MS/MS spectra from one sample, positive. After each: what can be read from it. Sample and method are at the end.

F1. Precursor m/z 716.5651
[272.256:368];[282.279:316];[536.504:3538] [C34H66NO3+ loss of C6H12O6];[537.504:1266];[554.515:10000] [C34H68NO4+ loss of C6H10O5];[555.520:4209];[556.521:653]
-> The ion is C40H78NO9+. (p = 0.97). Eluted at 13.5 min.

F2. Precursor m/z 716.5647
[272.257:337];[282.278:519] [C18H36NO+];[536.503:3479] [C34H66NO3+ loss of C6H12O6];[537.506:1294];[554.515:10000] [C34H68NO4+ loss of C6H10O5];[555.518:4448];[556.521:908]
-> [M+H-H2O]+ of HexCer 34:0;O4, C40H79NO10. (p = 0.97). Eluted at 13.5 min.

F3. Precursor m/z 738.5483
[195.013:58] [C5H7O8+];[237.024:54];[254.042:88];[300.154:67];[318.165:91];[360.176:66];[376.219:91];[378.188:176];[509.316:55];[551.373:141];[663.497:457];[664.498:161];[723.515:58];[735.691:55];[738.549:10000] [C40H77NNaO9+ precursor]
-> The ion is C40H77NNaO9+. Another ion of the same compound would help confirm this. (p = 0.94). Eluted at 13.5 min.

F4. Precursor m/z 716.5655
[272.257:406] [C16H34NO2+];[282.278:508] [C18H36NO+];[536.504:4199] [C34H66NO3+ loss of C6H12O6];[537.507:1478];[554.515:10000] [C34H68NO4+ loss of C6H10O5];[555.518:4211];[556.520:793]
-> The ion is C40H78NO9+. (p = 0.97). Eluted at 13.5 min.

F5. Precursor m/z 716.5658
[272.257:443] [C16H34NO2+];[282.278:611] [C18H36NO+];[536.505:4324] [C34H66NO3+ loss of C6H12O6];[537.507:1569];[554.515:10000] [C34H68NO4+ loss of C6H10O5];[555.517:4165];[556.519:686]
-> The ion is C40H78NO9+. (p = 0.97). Eluted at 13.5 min.

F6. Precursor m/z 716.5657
[282.279:320];[536.504:3301] [C34H66NO3+ loss of C6H12O6];[537.506:1158];[554.515:10000] [C34H68NO4+ loss of C6H10O5];[555.518:3740];[556.520:759]
-> [M+H-H2O]+ of HexCer 34:0;O4, C40H79NO10. (p = 0.97). Eluted at 13.5 min.

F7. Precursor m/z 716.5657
[272.258:367];[282.277:391];[536.504:3413] [C34H66NO3+ loss of C6H12O6];[537.506:1283];[554.515:10000] [C34H68NO4+ loss of C6H10O5];[555.517:4197];[556.519:772]
-> The ion is C40H78NO9+. (p = 0.97). Eluted at 13.5 min.

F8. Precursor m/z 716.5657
[536.503:3816] [C34H66NO3+ loss of C6H12O6];[537.507:1292];[554.515:10000] [C34H68NO4+ loss of C6H10O5];[555.518:4238];[556.522:906]
-> [M+H-H2O]+ of HexCer 34:0;O4, C40H79NO10. (p = 0.97). Eluted at 13.5 min.

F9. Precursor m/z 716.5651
[272.257:314];[536.504:3010] [C34H66NO3+ loss of C6H12O6];[537.508:1185];[554.515:10000] [C34H68NO4+ loss of C6H10O5];[555.518:4102];[556.522:806]
-> [M+H-H2O]+ of HexCer 34:0;O4, C40H79NO10. (p = 0.97). Eluted at 13.6 min.

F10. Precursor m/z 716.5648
[536.505:2961] [C34H66NO3+ loss of C6H12O6];[537.507:1041];[554.515:10000] [C34H68NO4+ loss of C6H10O5];[555.516:3826];[556.523:964]
-> [M+H-H2O]+ of HexCer 34:0;O4, C40H79NO10. (p = 0.97). Eluted at 13.6 min.

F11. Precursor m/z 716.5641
[282.280:305];[536.503:2588] [C34H66NO3+ loss of C6H12O6];[537.509:652];[554.515:10000] [C34H68NO4+ loss of C6H10O5];[555.517:3335];[556.526:839] [C34H70NO4+ loss of C6H8O5]
-> [M+H-H2O]+ of HexCer 34:0;O4, C40H79NO10. (p = 0.97). Eluted at 13.6 min.

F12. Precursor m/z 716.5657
[282.280:317];[536.502:3225] [C34H66NO3+ loss of C6H12O6];[537.508:1342];[554.514:10000] [C34H68NO4+ loss of C6H10O5];[555.514:4023] [C38H67O2+ loss of C2H11NO7];[556.519:937]
-> [M+H-H2O]+ of HexCer 34:0;O4, C40H79NO10. (p = 0.97). Eluted at 13.6 min.

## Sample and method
Source given for the study: eudicotyledons
Instrument: Maxis II q-TOF
Study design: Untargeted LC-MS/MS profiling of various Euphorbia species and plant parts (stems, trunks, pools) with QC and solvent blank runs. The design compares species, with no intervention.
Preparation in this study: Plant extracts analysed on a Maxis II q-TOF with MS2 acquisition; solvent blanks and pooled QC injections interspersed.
Material: main branch
Data set: Various plant parts
Keywords: Euphorbia, LC-MS
Repository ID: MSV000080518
